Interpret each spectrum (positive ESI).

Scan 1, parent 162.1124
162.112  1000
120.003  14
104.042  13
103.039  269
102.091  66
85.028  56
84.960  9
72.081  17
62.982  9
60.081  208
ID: Ion formula C7H16NO3+; adduct and structure open. RT = 14 s.
Peaks:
- 60.081 C3H10N+
- 72.081 C4H10N+ (loss of C3H6O3)
- 85.028 C4H5O2+ (loss of C3H11NO)
- 102.091 C5H12NO+ (loss of C2H4O2)
- 103.039 C4H7O3+ (loss of C3H9N)
- 162.112 C7H16NO3+ precursor

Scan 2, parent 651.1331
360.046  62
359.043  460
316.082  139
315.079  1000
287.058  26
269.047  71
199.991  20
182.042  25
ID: No confident match or formula. RT = 19 s

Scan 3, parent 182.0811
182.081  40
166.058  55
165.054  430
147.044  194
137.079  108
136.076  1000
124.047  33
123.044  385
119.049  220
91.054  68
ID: [M+H]+ of Tyrosine (C9H11NO3); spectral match. NC(Cc1ccc(O)cc1)C(=O)O. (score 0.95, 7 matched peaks). RT = 20 s.
Peaks:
- 91.054 C7H7+ (loss of C2H5NO3)
- 119.049 C8H7O+ (loss of CH5NO2)
- 123.044 C7H7O2+ (loss of C2H5NO)
- 136.076 C8H10NO+ (loss of CH2O2)
- 147.044 C9H7O2+ (loss of H2O + NH3)
- 165.054 C9H9O3+ (loss of NH3)
- 182.081 C9H12NO3+ precursor

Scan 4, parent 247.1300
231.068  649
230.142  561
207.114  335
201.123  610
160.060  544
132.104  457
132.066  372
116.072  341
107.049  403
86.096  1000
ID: C10H19N2O5+; most likely C10H18N2O5 as [M+H]+. No structure assigned. RT = 36 s.
Peaks:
- 86.096 C5H12N+
- 107.049 C7H7O+
- 132.066 C5H10NO3+
- 160.060 C6H10NO4+ (loss of C4H9NO)
- 201.123 C9H17N2O3+ (loss of CH2O2)

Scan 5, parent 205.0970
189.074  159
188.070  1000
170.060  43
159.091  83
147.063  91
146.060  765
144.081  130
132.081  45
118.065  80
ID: C11H12N2O2, seen as [M+H]+. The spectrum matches Tryptophan, c1cccc2c(CC(N)C(=O)O)c[nH]c12 (MSI level 2). Could also be O=C(O)CNCc1c[nH]c2ccccc12. Class: Indoles and derivatives. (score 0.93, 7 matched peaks). RT = 40 s.
Peaks:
- 118.065 C8H8N+ (loss of C3H5NO2)
- 132.081 C9H10N+ (loss of C2H3NO2)
- 144.081 C10H10N+ (loss of CH3NO2)
- 146.060 C9H8NO+ (loss of C2H5NO)
- 159.091 C10H11N2+ (loss of CH2O2)
- 170.060 C11H8NO+ (loss of H2O + NH3)
- 188.070 C11H10NO2+ (loss of NH3)

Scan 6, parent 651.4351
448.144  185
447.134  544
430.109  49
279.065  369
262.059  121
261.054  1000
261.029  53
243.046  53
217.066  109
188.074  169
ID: No confident match or formula. RT = 42 s

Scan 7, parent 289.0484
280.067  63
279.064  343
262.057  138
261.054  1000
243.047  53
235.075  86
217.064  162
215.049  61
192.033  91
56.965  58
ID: No confident match or formula. RT = 44 s

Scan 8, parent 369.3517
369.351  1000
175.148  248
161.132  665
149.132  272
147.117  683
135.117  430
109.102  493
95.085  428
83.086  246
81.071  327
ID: Ion formula C27H45+; adduct and structure open. Class: Steroids and steroid derivatives. RT = 47 s.
Ranked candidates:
- Cholestan-3-One, CC(C)CCCC(C)C1CCC2C3CCC4CC(=O)CCC4(C)C3CCC12C as [M+H-H2O]+: 0.18
- 5-beta-cholestan-3-beta,6-beta-diol, CC(C)CCCC(C)C1CCC2C3CC(O)C4CC(O)CCC4(C)C3CCC12C as [M+H-2H2O]+: 0.07
- 5beta-cholestane-3alpha,7alpha-diol, CC(C)CCCC(C)C1CCC2C3C(O)CC4CC(O)CCC4(C)C3CCC12C as [M+H-2H2O]+: 0.06
- 5alpha-Hydroxycholesterol, CC(C)CCCC(C)C1CCC2C3CCC4(O)CC(O)CCC4(C)C3CCC12C as [M+H-2H2O]+: 0.06
- CC(C)CCCC(C)C1CCC2C3CCC4CC(O)CC(O)C4(C)C3CCC12C as [M+H-2H2O]+: 0.05
- other: 0.58
Peaks:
- 81.071 C6H9+
- 83.086 C6H11+
- 95.085 C7H11+
- 135.117 C10H15+
- 147.117 C11H15+
- 149.132 C11H17+
- 161.132 C12H17+
- 175.148 C13H19+
- 369.351 C27H45+ precursor

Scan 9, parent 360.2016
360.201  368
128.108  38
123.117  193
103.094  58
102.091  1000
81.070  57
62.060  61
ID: C17H30NO7+; most likely C17H29NO7 as [M+H]+. No structure assigned. RT = 49 s.
Ranked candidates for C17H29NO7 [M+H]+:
- CC1(C)CC(OC(=O)CC(CC(=O)O)C(=O)O)CC(C)(C)N1CCO (in silico): 0.13
- other: 0.87
Peaks:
- 62.060 C2H8NO+
- 81.070 C6H9+
- 102.091 C5H12NO+
- 123.117 C9H15+
- 360.201 C17H30NO7+ precursor

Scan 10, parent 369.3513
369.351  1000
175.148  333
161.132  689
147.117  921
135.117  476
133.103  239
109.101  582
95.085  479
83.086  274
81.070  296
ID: Ion formula C27H45+; adduct and structure open. Class: Steroids and steroid derivatives. RT = 57 s.
Peaks:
- 81.070 C6H9+
- 83.086 C6H11+
- 95.085 C7H11+
- 109.101 C8H13+
- 135.117 C10H15+
- 147.117 C11H15+
- 161.132 C12H17+
- 175.148 C13H19+
- 369.351 C27H45+ precursor

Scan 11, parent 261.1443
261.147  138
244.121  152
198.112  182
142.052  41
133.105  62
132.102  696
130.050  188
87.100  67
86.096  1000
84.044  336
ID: C11H20N2O5, seen as [M+H]+. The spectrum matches gamma-Glutamylleucine, CC(C)CC(NC(=O)CCC(N)C(=O)O)C(=O)O (MSI level 2). Isomers are not excluded. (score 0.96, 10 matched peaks). RT = 57 s.
Peaks:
- 84.044 C4H6NO+
- 86.096 C5H12N+
- 130.050 C5H8NO3+
- 132.102 C6H14NO2+
- 198.112 C10H16NO3+ (loss of CH5NO2)
- 261.147 C11H21N2O5+ precursor

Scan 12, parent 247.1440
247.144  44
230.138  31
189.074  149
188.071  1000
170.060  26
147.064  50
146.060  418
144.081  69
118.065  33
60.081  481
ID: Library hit: Hypaphorine; C14H18N2O2; [M+H]+; C[N+](C)(C)C(Cc1c[nH]c2ccccc12)C(=O)[O-]. Class: Organic acids and derivatives > Carboxylic acids and derivatives. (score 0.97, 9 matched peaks). RT = 64 s.
Peaks:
- 60.081 C3H10N+ protonated trimethylamine
- 118.065 C8H8N+ (*c1c[nH]c2ccccc12)
- 144.081 C10H10N+
- 146.060 C9H8NO+
- 170.060 C11H8NO+ (loss of C3H11NO)
- 188.071 C11H10NO2+ (loss of C3H9N)
- 247.144 C14H19N2O2+ precursor

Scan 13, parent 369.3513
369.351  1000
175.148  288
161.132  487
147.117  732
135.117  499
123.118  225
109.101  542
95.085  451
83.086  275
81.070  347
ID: Ion formula C27H45+; adduct and structure open. Class: Steroids and steroid derivatives. RT = 67 s.
Peaks:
- 81.070 C6H9+
- 83.086 C6H11+
- 95.085 C7H11+
- 109.101 C8H13+
- 135.117 C10H15+
- 147.117 C11H15+
- 161.132 C12H17+
- 175.148 C13H19+
- 369.351 C27H45+ precursor

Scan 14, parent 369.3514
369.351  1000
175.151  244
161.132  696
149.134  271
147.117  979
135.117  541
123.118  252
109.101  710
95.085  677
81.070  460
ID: Ion formula C27H45+; adduct and structure open. Class: Steroids and steroid derivatives. RT = 78 s.
Peaks:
- 81.070 C6H9+
- 95.085 C7H11+
- 109.101 C8H13+
- 135.117 C10H15+
- 147.117 C11H15+
- 161.132 C12H17+
- 369.351 C27H45+ precursor

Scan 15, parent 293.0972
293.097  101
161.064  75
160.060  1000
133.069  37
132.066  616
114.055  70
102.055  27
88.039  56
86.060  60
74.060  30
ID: EDTA, C10H16N2O8, [M+H]+, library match (level 2). SMILES O=C(O)CN(CCN(CC(=O)O)CC(=O)O)CC(=O)O. Belongs to Organic acids and derivatives / Carboxylic acids and derivatives. RT = 83 s.
Peaks:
- 74.060 C3H8NO+
- 86.060 C4H8NO+
- 88.039 C3H6NO2+
- 102.055 C4H8NO2+
- 114.055 C5H8NO2+
- 132.066 C5H10NO3+
- 160.060 C6H10NO4+ (*CCN(CC(=O)O)CC(=O)O)
- 293.097 C10H17N2O8+ precursor

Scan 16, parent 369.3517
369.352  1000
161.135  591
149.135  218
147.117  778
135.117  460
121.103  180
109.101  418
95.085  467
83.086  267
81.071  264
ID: Ion formula C27H45+; adduct and structure open. Class: Steroids and steroid derivatives. RT = 88 s.
Ranked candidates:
- Cholestan-3-One, CC(C)CCCC(C)C1CCC2C3CCC4CC(=O)CCC4(C)C3CCC12C as [M+H-H2O]+: 0.18
- 5-beta-cholestan-3-beta,6-beta-diol, CC(C)CCCC(C)C1CCC2C3CC(O)C4CC(O)CCC4(C)C3CCC12C as [M+H-2H2O]+: 0.07
- 5beta-cholestane-3alpha,7alpha-diol, CC(C)CCCC(C)C1CCC2C3C(O)CC4CC(O)CCC4(C)C3CCC12C as [M+H-2H2O]+: 0.06
- 5alpha-Hydroxycholesterol, CC(C)CCCC(C)C1CCC2C3CCC4(O)CC(O)CCC4(C)C3CCC12C as [M+H-2H2O]+: 0.06
- CC(C)CCCC(C)C1CCC2C3CCC4CC(O)CC(O)C4(C)C3CCC12C as [M+H-2H2O]+: 0.05
- other: 0.58
Peaks:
- 81.071 C6H9+
- 83.086 C6H11+
- 95.085 C7H11+
- 109.101 C8H13+
- 135.117 C10H15+
- 147.117 C11H15+
- 369.352 C27H45+ precursor

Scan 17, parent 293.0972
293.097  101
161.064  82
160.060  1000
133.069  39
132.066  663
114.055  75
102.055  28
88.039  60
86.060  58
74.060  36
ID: [M+H]+ of EDTA (C10H16N2O8); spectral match. C(CN(CC(=O)O)CC(=O)O)N(CC(=O)O)CC(=O)O. Compound class: Organic acids and derivatives > Carboxylic acids and derivatives. RT = 93 s.
Peaks:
- 74.060 C3H8NO+
- 86.060 C4H8NO+
- 88.039 C3H6NO2+
- 102.055 C4H8NO2+
- 114.055 C5H8NO2+
- 132.066 C5H10NO3+
- 160.060 C6H10NO4+ (*CCN(CC(=O)O)CC(=O)O)
- 293.097 C10H17N2O8+ precursor

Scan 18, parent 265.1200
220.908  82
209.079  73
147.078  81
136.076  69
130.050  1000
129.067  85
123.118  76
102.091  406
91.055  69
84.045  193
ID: Tentative: Phenylacetylglutamine (C13H16N2O4, [M+H]+), NC(=O)CCC(NC(=O)Cc1ccccc1)C(=O)O, or a close isomer. Class: Carboxylic acids and derivatives. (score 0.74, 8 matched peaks). RT = 97 s.
Peaks:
- 84.045 C4H6NO+
- 91.055 C7H7+
- 102.091 C5H12NO+
- 130.050 C5H8NO3+
- 136.076 C8H10NO+

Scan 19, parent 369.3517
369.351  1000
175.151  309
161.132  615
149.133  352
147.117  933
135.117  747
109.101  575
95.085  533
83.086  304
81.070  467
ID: Ion formula C27H45+; adduct and structure open. Class: Steroids and steroid derivatives. RT = 98 s.
Peaks:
- 81.070 C6H9+
- 83.086 C6H11+
- 95.085 C7H11+
- 109.101 C8H13+
- 135.117 C10H15+
- 147.117 C11H15+
- 149.133 C11H17+
- 161.132 C12H17+
- 369.351 C27H45+ precursor

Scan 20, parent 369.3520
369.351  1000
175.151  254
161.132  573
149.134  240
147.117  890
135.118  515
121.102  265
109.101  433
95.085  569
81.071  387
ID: Ion formula C27H45+; adduct and structure open. Class: Steroids and steroid derivatives. RT = 109 s.
Peaks:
- 81.071 C6H9+
- 95.085 C7H11+
- 109.101 C8H13+
- 147.117 C11H15+
- 161.132 C12H17+
- 369.351 C27H45+ precursor

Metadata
Species: Homo sapiens
Acquired on: Q Exactive
Preparation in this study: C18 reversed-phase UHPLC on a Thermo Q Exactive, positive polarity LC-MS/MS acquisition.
Method: C18 RP-UHPLC, positive mode, Q Exactive
Material: blood plasma
Project: ONR HumanStudy
MassIVE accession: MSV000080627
